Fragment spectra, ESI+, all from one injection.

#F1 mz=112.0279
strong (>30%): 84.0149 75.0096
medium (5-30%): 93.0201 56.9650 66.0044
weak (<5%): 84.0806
Unassigned. RT = 65 s

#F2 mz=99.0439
strong (>30%): 99.0439 [C5H7O2+ (precursor)] 71.0491 [C4H7O+ (loss of CO)] 69.0335 [C4H5O+ (loss of CH2O)]
medium (5-30%): 97.0075 53.0389 [C4H5+ (loss of CH2O2)] 81.0698 78.9969 81.0335 [C5H5O+ (loss of H2O)] 57.0338 [C3H5O+ (loss of C2H2O)] 80.9449
The ion is C5H7O2+. RT = 119 s.
Ranked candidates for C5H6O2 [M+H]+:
Furfuryl alcohol, OCc1ccco1: 0.08
2-oxopent-3-enal, CC=CC(=O)C=O: 0.06
2H-pyran-5-one, O=C1C=CCOC1: 0.03
not listed: 0.83

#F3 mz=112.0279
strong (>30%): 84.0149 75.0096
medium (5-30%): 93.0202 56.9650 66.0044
No confident match or formula. RT = 112 s

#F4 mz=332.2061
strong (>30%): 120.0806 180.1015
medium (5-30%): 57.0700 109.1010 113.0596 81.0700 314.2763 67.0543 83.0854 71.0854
Unassigned. RT = 151 s

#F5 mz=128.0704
strong (>30%): 128.0703 [C6H10NO2+ (precursor)] 82.0650 [C5H8N+ (loss of CH2O2)]
medium (5-30%): 86.0599 [C4H8NO+ (loss of C2H2O)] 57.0449 100.0756 [C5H10NO+ (loss of CO)] 110.0598 [C6H8NO+ (loss of H2O)] 110.0316 55.0545 [C4H7+ (loss of C2H3NO2)] 82.0368
weak (<5%): 111.0440 [C6H7O2+ (loss of NH3)]
The ion is C6H10NO2+. RT = 72 s

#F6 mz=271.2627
strong (>30%): 271.2629 [C17H35O2+ (precursor)] 57.0701 [C4H9+]
medium (5-30%): 69.0699 [C5H9+] 103.0752 [C5H11O2+] 55.0545 [C4H7+] 71.0855 [C5H11+] 81.0699 [C6H9+] 83.0854 [C6H11+] 95.0854 [C7H11+] 67.0543 [C5H7+]
Likely formula C17H34O2 ([M+H]+, ion C17H35O2+). Class: Fatty Acyls. RT = 66 s.
Ranked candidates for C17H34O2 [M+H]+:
Methyl hexadecanoate, CCCCCCCCCCCCCCCC(=O)OC: 0.19
not listed: 0.81

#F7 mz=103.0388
strong (>30%): 85.0283 [C4H5O2+ (loss of H2O)] 103.0388 [C4H7O3+ (precursor)] 84.9596 57.0337 [C3H5O+ (loss of CH2O2)]
medium (5-30%): 56.9650 75.0096 84.0149 86.0315 72.9371 60.0446
Likely formula C4H6O3 ([M+H]+, ion C4H7O3+). RT = 93 s.
Ranked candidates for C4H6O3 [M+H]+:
Acetoacetic acid, CC(=O)CC(=O)O: 0.09
O=C1CC(O)CO1: 0.06
3,4-dihydroxybut-3-en-2-one, CC(=O)C(O)=CO: 0.05
not listed: 0.80

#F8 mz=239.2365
strong (>30%): 57.0701 [C4H9+] 95.0854 [C7H11+] 67.0543 [C5H7+] 81.0698 [C6H9+] 89.0596 71.0855 [C5H11+] 109.1011 [C8H13+] 55.0545 [C4H7+] 164.9842 69.0699 [C5H9+]
The ion is C16H31O+. RT = 79 s.
Ranked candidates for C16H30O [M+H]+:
hexadec-1-yn-3-ol, C#CC(O)CCCCCCCCCCCCC: 0.08
hexadec-1-en-5-one, C=CCCC(=O)CCCCCCCCCCC: 0.04
not listed: 0.88

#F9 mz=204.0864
strong (>30%): 60.0446 [C2H6NO+]
medium (5-30%): 84.0443 [C4H6NO+] 138.0548 [C7H8NO2+ (loss of CH6O3)] 204.0870 [C8H14NO5+ (precursor)] 126.0547 [C6H8NO2+ (loss of C2H6O3)] 85.0284 [C4H5O2+] 144.0656 [C6H10NO3+ (loss of C2H4O2)]
weak (<5%): 163.0179 145.0072
The ion is C8H14NO5+. Class: Organooxygen compounds. RT = 73 s

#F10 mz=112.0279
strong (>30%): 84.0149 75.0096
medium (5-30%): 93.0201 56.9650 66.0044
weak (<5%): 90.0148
Unassigned. RT = 76 s

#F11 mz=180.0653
strong (>30%): 108.0442 [C6H6NO+ (loss of C3H4O2)] 152.0704 [C8H10NO2+ (loss of CO)] 134.0599 [C8H8NO+ (loss of CH2O2)] 180.0644 [C9H10NO3+ (precursor)] 120.0806
medium (5-30%): 106.0650 [C7H8N+ (loss of C2H2O3)] 80.0493 [C5H6N+] 162.0909 79.0542 [C6H7+] 152.0162
The ion is C9H10NO3+. RT = 64 s.
Ranked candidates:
alapyridaine, CC(C(=O)[O-])[n+]1cc(O)ccc1CO as [M+H-H2O]+: 0.04
2-[2-formyl-5-(hydroxymethyl)pyrrol-1-yl]propanoic acid, CC(C(=O)O)n1c(C=O)ccc1CO as [M+H-H2O]+ (in silico): 0.04
CC1C(=O)OCc2ccc(C=O)n21 as [M+H]+: 0.03
not listed: 0.89

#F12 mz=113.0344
strong (>30%): 113.0344 [C4H5N2O2+ (precursor)] 70.0287 [C3H4NO+ (loss of HNCO)] 69.0335
medium (5-30%): 96.0079 [C4H2NO2+ (loss of NH3)]
weak (<5%): 67.0543 95.0238 [C4H3N2O+ (loss of H2O)] 84.0149 56.9650 70.0650 53.0025 [C3HO+ (loss of CH4N2O)]
The ion is C4H5N2O2+. Class: Diazines. RT = 114 s

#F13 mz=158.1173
strong (>30%): 112.0755 [C6H10NO+ (loss of C2H6O)] 112.1119 [C7H14N+ (loss of CH2O2)] 158.1172 [C8H16NO2+ (precursor)] 106.9918 125.0024 70.0651 [C4H8N+ (loss of C4H8O2)]
medium (5-30%): 97.0075 84.0806 [C5H10N+ (loss of C3H6O2)] 56.0497 [C3H6N+] 84.0443 [C4H6NO+ (loss of C4H10O)]
The ion is C8H16NO2+. RT = 152 s

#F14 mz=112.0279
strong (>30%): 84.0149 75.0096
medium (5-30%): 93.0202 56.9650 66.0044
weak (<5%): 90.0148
No annotation. RT = 86 s

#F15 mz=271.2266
strong (>30%): 57.0701 [C4H9+] 95.0855 [C7H11+] 69.0699 [C5H9+] 81.0698 [C6H9+] 55.0545 [C4H7+] 83.0854 [C6H11+] 67.0543 [C5H7+] 71.0855 [C5H11+] 109.1009 [C8H13+] 97.1011 [C7H13+]
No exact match. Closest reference: FA 14:1 ([M+H]+ 227.2006), shifted by +44.0262 (+C2H4O). That gives C16H30O3 ([M+H]+). The scaffold is a hypothesis. RT = 134 s

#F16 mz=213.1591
strong (>30%): 213.1599 [C11H21N2O2+ (precursor)] 88.0756 [C4H10NO+] 72.0807 [C4H10N+] 55.0545 [C4H7+] 69.0699 [C5H9+] 81.0698 [C6H9+] 83.0855 [C6H11+] 95.0854 [C7H11+] 93.0698 [C7H9+] 86.0963 [C5H12N+]
The ion is C11H21N2O2+. RT = 70 s

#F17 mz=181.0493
strong (>30%): 181.0490 [C9H9O4+ (precursor)] 81.0334 [C5H5O+] 79.0542 [C6H7+] 135.0440 [C8H7O2+ (loss of CH2O2)] 163.0177 145.0074 125.0596 [C7H9O2+ (loss of C2O2)]
medium (5-30%): 163.0386 [C9H7O3+ (loss of H2O)] 55.0181 [C3H3O+] 153.0547 [C8H9O3+ (loss of CO)]
The ion is best explained as C9H9O4+. RT = 125 s

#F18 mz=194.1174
strong (>30%): 194.1173 [C11H16NO2+ (precursor)] 135.0439 [C8H7O2+ (loss of C3H9N)]
medium (5-30%): 120.0807 [C8H10N+ (loss of C3H6O2)] 58.0654 [C3H8N+] 107.0490 [C7H7O+ (loss of C4H9NO)] 140.9864 108.9609 98.0963 [C6H12N+ (loss of C5H4O2)] 98.0600 [C5H8NO+ (loss of C6H8O)] 152.9863
The ion is C11H16NO2+. RT = 142 s

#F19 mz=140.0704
strong (>30%): 140.0696 [C7H10NO2+ (precursor)] 94.0650 [C6H8N+ (loss of CH2O2)] 116.9649 74.0964
medium (5-30%): 122.0597 [C7H8NO+ (loss of H2O)] 80.9449 116.9720 70.0652 [C4H8N+ (loss of C3H2O2)] 112.0755 [C6H10NO+ (loss of CO)] 98.0600 [C5H8NO+ (loss of C2H2O)]
The ion is C7H10NO2+. RT = 152 s

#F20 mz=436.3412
strong (>30%): 149.0231 [C8H5O3+]
medium (5-30%): 71.0855 [C5H11+] 167.0334 [C8H7O4+] 57.0702 [C4H9+]
Likely formula C26H42O4 ([M+NH4]+, ion C26H46NO4+). Class: Benzene and substituted derivatives. RT = 73 s

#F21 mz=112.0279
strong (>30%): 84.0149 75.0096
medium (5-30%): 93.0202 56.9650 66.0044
Unknown. RT = 99 s

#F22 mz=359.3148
strong (>30%): 57.0701 [C4H9+] 341.3046 [C21H41O3+ (loss of H2O)] 71.0855 [C5H11+] 95.0854 [C7H11+] 81.0698 [C6H9+] 85.1010 [C6H13+] 109.1011 [C8H13+] 97.1012 [C7H13+]
medium (5-30%): 67.0543 [C5H7+] 83.0855 [C6H11+]
Likely formula C21H42O4 ([M+H]+, ion C21H43O4+). Class: Glycerolipids. RT = 66 s

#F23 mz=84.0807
strong (>30%): 84.0807 [C5H10N+ (precursor)] 56.0497 [C3H6N+ (loss of C2H4)]
weak (<5%): 56.9650 55.0545 [C4H7+ (loss of CH3N)] 67.0542 [C5H7+ (loss of NH3)]
The ion is C5H10N+. RT = 95 s

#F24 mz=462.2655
strong (>30%): 462.2666 [C26H40NO4S+ (precursor)] 126.0218 [C2H8NO3S+] 337.2520 [C24H33O+]
medium (5-30%): 319.2414 [C24H31+] 159.1165 [C12H15+] 209.1321 [C16H17+] 105.0698 [C8H9+] 199.1479 [C15H19+] 227.1428 81.0698 [C6H9+]
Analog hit: Taurocholic acid | CC(CCC(=O)NCCS(=O)(=O)O)C1CCC2C3C(O)CC4CC(O)CCC4(C)C3CC(O)C12C | [M+H-2H2O]+ | delta -18.0106 | -H2O. That gives C26H40NO4S+. The formula is firmer than the structure. RT = 152 s

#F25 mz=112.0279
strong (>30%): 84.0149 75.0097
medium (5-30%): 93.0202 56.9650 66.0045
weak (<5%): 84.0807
No annotation. RT = 53 s

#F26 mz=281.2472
strong (>30%): 69.0699 [C5H9+] 95.0853 [C7H11+] 81.0699 [C6H9+] 55.0545 [C4H7+] 206.9763 67.0543 [C5H7+] 97.1012 [C7H13+] 245.2261 [C18H29+ (loss of 2 H2O)] 83.0855 [C6H11+] 109.1010 [C8H13+]
Tentative: FA 18:2 (C18H32O2, [M+H]+). The chain is known only by its carbons and double bonds. RT = 133 s

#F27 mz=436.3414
strong (>30%): 149.0231 [C8H5O3+]
medium (5-30%): 70.0651 167.0336 [C8H7O4+] 86.0962 71.0855 [C5H11+] 110.0711 84.0807 57.0701 [C4H9+] 84.0444 120.0807
The ion is C26H46NO4+. Class: Benzene and substituted derivatives. RT = 138 s

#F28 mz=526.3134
strong (>30%): 341.3045 [C21H41O3+] 88.0392 [C3H6NO2+] 98.9840 [H4O4P+] 57.0701 [C4H9+] 106.0499 [C3H8NO3+]
medium (5-30%): 86.0963 [C5H12N+] 155.0103 [C3H8O5P+] 421.2694 70.0650 [C4H8N+] 60.0446 [C2H6NO+]
[M+H]+ of LPS 18:0, C24H48NO9P. RT = 144 s

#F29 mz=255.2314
strong (>30%): 69.0699 [C5H9+] 57.0701 [C4H9+] 55.0545 [C4H7+] 81.0698 [C6H9+] 83.0854 [C6H11+] 95.0854 [C7H11+] 219.2105 [C16H27+ (loss of 2 H2O)] 67.0542 [C5H7+] 97.1011 [C7H13+] 93.0698 [C7H9+]
The ion is C16H31O2+. RT = 70 s

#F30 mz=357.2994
strong (>30%): 95.0853 [C7H11+] 265.2527 [C18H33O+ (loss of C3H8O3)] 81.0698 [C6H9+] 121.1010 [C9H13+] 69.0699 [C5H9+] 339.2889 [C21H39O3+ (loss of H2O)] 247.2417 [C18H31+] 135.1167 [C10H15+] 55.0545 [C4H7+] 83.0855 [C6H11+]
[M+H]+ of MG 18:1, C21H40O4. RT = 55 s

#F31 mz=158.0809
strong (>30%): 112.0755 [C6H10NO+ (loss of CH2O2)] 112.1119 158.0807 [C7H12NO3+ (precursor)] 106.9918 125.0024 97.0075 70.0651 [C4H8N+ (loss of C3H4O3)]
medium (5-30%): 84.0443 [C4H6NO+ (loss of C3H6O2)] 84.0807 [C5H10N+ (loss of C2H2O3)] 78.9969
The ion is C7H12NO3+. RT = 150 s

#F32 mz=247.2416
strong (>30%): 247.2417 [C18H31+ (precursor)] 121.1010 [C9H13+] 81.0698 [C6H9+] 93.0698 [C7H9+] 135.1166 [C10H15+] 95.0854 [C7H11+] 107.0855 [C8H11+] 79.0542 [C6H7+]
medium (5-30%): 67.0543 [C5H7+] 149.1324 [C11H17+ (loss of C7H14)]
Precursor ion composition C18H31+; no structure assigned. Possibly an in-source product of F30. RT = 58 s

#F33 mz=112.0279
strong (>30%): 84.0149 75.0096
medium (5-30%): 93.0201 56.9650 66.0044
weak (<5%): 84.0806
No annotation. RT = 124 s

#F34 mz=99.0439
strong (>30%): 99.0440 [C5H7O2+ (precursor)] 71.0491 [C4H7O+ (loss of CO)]
medium (5-30%): 69.0335 [C4H5O+ (loss of CH2O)] 53.0389 [C4H5+ (loss of CH2O2)] 88.0041 81.0334 [C5H5O+ (loss of H2O)] 81.0699 57.0337 [C3H5O+ (loss of C2H2O)] 87.0039 97.0081
The ion is C5H7O2+. RT = 75 s.
Ranked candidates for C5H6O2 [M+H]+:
Furfuryl alcohol, OCc1ccco1: 0.08
2-oxopent-3-enal, CC=CC(=O)C=O: 0.06
2H-pyran-5-one, O=C1C=CCOC1: 0.03
not listed: 0.83

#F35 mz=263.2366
strong (>30%): 263.2365 [C18H31O+ (precursor)] 81.0698 [C6H9+] 95.0854 [C7H11+] 245.2260 [C18H29+ (loss of H2O)] 67.0543 [C5H7+]
medium (5-30%): 109.1010 [C8H13+] 93.0697 [C7H9+] 91.0541 [C7H7+] 133.1010 [C10H13+] 79.0542 [C6H7+]
The ion is C18H31O+. Class: Fatty Acyls. RT = 103 s

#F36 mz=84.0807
strong (>30%): 84.0807 [C5H10N+ (precursor)] 56.0497 [C3H6N+ (loss of C2H4)]
weak (<5%): 56.9650 55.0545 [C4H7+ (loss of CH3N)] 67.0543 [C5H7+ (loss of NH3)]
The ion is C5H10N+. RT = 116 s

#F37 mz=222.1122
strong (>30%): 138.0549 [C7H8NO2+ (loss of C5H8O)] 198.9684 194.1171 [C11H16NO2+ (loss of CO)] 82.0651 [C5H8N+] 110.0600 [C6H8NO+] 222.1129 [C12H16NO3+ (precursor)] 148.1118 [C10H14N+ (loss of C2H2O3)] 94.0650 [C6H8N+] 67.0544 [C5H7+]
medium (5-30%): 176.1065 [C11H14NO+ (loss of CH2O2)]
The ion is C12H16NO3+. RT = 104 s.
Ranked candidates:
CCC(C)C1C(=O)OCc2ccc(C=O)n21 as [M+H]+: 0.22
CC(C)CC1C(=O)OCc2ccc(C=O)n21 as [M+H]+: 0.06
1-(5-carboxypentyl)pyrraline, O=Cc1ccc(CO)n1CCCCCC(=O)O as [M+H-H2O]+: 0.05
not listed: 0.67

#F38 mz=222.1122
strong (>30%): 138.0551 [C7H8NO2+ (loss of C5H8O)] 110.0599 [C6H8NO+] 163.0752 [C10H11O2+ (loss of C2H5NO)] 194.1169 [C11H16NO2+ (loss of CO)] 82.0650 [C5H8N+] 222.1128 [C12H16NO3+ (precursor)] 148.1115 [C10H14N+ (loss of C2H2O3)] 198.9689 94.0650 [C6H8N+] 145.0645 [C10H9O+ (loss of C2H7NO2)]
Likely formula C12H15NO3 ([M+H]+, ion C12H16NO3+). RT = 137 s.
Ranked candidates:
CCC(C)C1C(=O)OCc2ccc(C=O)n21 as [M+H]+: 0.45
1-(5-carboxypentyl)pyrraline, O=Cc1ccc(CO)n1CCCCCC(=O)O as [M+H-H2O]+: 0.14
CC(C)CC1C(=O)OCc2ccc(C=O)n21 as [M+H]+: 0.10
not listed: 0.31

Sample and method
Instrument: Q Exactive
Method: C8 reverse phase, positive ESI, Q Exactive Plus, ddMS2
Run type: blank
Study: Mice GIMap Stomach Positive
